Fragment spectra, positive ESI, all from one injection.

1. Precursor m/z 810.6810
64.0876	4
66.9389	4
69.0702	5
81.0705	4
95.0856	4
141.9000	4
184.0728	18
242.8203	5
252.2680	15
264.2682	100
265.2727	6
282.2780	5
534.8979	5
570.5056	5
Head-group and chain ions give hexosylceramide: HexCer 18:1;O2/24:1, C48H91NO8, [M+H]+. Double-bond positions are not determined. Retention 9.8 min.
Peak formulas, by exact mass: 264.2682 C18H34N+ | 252.2680 C17H34N+ | 69.0702 C5H9+

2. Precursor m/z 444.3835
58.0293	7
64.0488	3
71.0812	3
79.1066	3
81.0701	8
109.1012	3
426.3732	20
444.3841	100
Best ion formula, uncertain: C29H50NO2+. Confidence 0.88. Retention 10.0 min.
Peak formulas, by exact mass: 444.3841 C29H50NO2+ (precursor) | 426.3732 C29H48NO+ (loss of H2O) | 109.1012 C8H13+ | 81.0701 C6H9+ | 58.0293 C2H4NO+

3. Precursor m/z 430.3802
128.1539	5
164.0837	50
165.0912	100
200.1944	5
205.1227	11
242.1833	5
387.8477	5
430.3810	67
No annotation. Retention 10.0 min.

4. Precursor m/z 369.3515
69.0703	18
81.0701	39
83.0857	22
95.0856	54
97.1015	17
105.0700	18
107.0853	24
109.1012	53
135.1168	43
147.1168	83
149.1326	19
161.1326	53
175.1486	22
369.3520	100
Ion formula C27H45+; adduct and structure open. Likely class: Steroids and steroid derivatives. Confidence 1.00. Retention 10.1 min.
Peak formulas, by exact mass: 369.3520 C27H45+ (precursor) | 175.1486 C13H19+ (loss of C14H26) | 161.1326 C12H17+ | 149.1326 C11H17+ | 147.1168 C11H15+ | 135.1168 C10H15+ | 109.1012 C8H13+ | 107.0853 C8H11+ | 105.0700 C8H9+ | 97.1015 C7H13+ | 95.0856 C7H11+ | 83.0857 C6H11+ | 81.0701 C6H9+ | 69.0703 C5H9+

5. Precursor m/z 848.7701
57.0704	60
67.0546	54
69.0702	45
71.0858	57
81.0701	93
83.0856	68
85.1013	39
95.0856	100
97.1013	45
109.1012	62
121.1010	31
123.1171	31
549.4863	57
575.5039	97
Lipid: TG 50:2 (C53H98O6, [M+NH4]+). Sum composition; the individual chains are not resolved. Retention 10.1 min.
Peak formulas, by exact mass: 575.5039 C37H67O4+ | 549.4863 C35H65O4+ | 123.1171 C9H15+ | 121.1010 C9H13+ | 109.1012 C8H13+ | 97.1013 C7H13+ | 95.0856 C7H11+ | 85.1013 C6H13+ | 83.0856 C6H11+ | 81.0701 C6H9+ | 71.0858 C5H11+ | 69.0702 C5H9+ | 67.0546 C5H7+ | 57.0704 C4H9+

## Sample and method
Species: Mus musculus
MS platform: Q Exactive
Preparation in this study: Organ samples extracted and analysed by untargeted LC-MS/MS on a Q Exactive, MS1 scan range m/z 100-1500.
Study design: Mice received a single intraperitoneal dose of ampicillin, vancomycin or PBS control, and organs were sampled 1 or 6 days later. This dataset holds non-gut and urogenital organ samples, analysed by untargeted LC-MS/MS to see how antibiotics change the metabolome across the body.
Sex: female
Project: ABX 3D Mouse Plates 22-28
Tags: 3DMouse
